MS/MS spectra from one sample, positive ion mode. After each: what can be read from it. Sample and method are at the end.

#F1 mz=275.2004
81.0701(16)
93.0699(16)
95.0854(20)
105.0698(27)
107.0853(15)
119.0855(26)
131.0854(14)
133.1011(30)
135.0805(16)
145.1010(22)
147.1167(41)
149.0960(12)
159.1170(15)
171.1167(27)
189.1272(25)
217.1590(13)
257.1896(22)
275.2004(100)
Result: Assigned ions: 147.1167 C11H15+, 133.1011 C10H13+, 105.0698 C8H9+. Ion formula C18H27O2+; adduct and structure open. Likely class: Fatty Acyls. Estimated probability 1.00. RT = 211 s

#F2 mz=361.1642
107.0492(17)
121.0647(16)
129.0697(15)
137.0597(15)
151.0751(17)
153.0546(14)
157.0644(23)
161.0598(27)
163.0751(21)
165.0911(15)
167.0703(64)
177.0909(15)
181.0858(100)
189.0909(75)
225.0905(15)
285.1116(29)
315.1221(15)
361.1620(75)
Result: Unassigned. RT = 213 s

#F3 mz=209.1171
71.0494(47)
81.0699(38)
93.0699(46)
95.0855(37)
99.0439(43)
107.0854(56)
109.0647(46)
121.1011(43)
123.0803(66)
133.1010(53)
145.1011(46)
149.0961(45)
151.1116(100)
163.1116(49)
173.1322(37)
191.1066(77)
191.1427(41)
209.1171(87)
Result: Main product ions: 191.1066 C12H15O2+, 151.1116 C10H15O+, 123.0803 C8H11O+. Ion formula C12H17O3+; adduct and structure open. Estimated probability 0.99. RT = 214 s

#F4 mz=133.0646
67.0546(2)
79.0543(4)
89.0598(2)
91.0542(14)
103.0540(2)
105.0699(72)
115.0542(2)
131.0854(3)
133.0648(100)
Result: Peaks explained: 105.0699 C8H9+, 91.0542 C7H7+, 79.0543 C6H7+. Ion formula C9H9O+; adduct and structure open. Estimated probability 1.00. RT = 216 s

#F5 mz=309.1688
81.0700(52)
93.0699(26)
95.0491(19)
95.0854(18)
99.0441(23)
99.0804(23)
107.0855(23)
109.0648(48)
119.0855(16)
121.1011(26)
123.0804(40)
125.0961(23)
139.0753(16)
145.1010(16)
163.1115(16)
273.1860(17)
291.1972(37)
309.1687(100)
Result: Ion formula C17H25O5+; adduct and structure open. This ion alone may not settle the call. Estimated probability 0.91. RT = 217 s

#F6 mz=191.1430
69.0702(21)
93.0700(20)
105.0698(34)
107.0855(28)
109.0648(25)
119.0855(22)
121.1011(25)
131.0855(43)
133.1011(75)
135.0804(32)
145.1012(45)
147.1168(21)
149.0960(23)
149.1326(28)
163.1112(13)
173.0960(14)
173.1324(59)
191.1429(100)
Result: Main product ions: 173.1324 C13H17+, 145.1012 C11H13+, 133.1011 C10H13+. Ion formula C13H19O+; adduct and structure open. Estimated probability 1.00. RT = 219 s

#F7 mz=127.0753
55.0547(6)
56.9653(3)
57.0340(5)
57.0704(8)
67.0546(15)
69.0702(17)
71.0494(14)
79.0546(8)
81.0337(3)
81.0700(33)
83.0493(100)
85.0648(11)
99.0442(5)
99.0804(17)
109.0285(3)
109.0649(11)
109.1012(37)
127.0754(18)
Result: Fragment formulas: 83.0493 C5H7O+, 81.0700 C6H9+. Ion formula C7H11O2+; adduct and structure open. Estimated probability 1.00. RT = 219 s.
Candidates for C7H10O2 [M+H]+, with the chance of each: 5-methyl-3-oxohex-4-enal, CC(C)=CC(=O)CC=O, p=0.12; ethenyl 3-methylbut-2-enoate, C=COC(=O)C=C(C)C, p=0.08; not listed, p=0.80

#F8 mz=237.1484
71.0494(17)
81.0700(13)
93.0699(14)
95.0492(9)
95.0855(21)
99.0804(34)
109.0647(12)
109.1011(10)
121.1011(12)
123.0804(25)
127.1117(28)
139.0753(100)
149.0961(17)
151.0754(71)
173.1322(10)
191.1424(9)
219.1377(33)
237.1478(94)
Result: Main product ions: 219.1377 C14H19O2+, 151.0754 C9H11O2+, 139.0753 C8H11O2+, 127.1117 C8H15O+, 123.0804 C8H11O+, 99.0804 C6H11O+. Ion formula C14H21O3+; adduct and structure open. Estimated probability 1.00. RT = 220 s

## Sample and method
Source given for the study: environmental samples
Instrument: Q Exactive
Study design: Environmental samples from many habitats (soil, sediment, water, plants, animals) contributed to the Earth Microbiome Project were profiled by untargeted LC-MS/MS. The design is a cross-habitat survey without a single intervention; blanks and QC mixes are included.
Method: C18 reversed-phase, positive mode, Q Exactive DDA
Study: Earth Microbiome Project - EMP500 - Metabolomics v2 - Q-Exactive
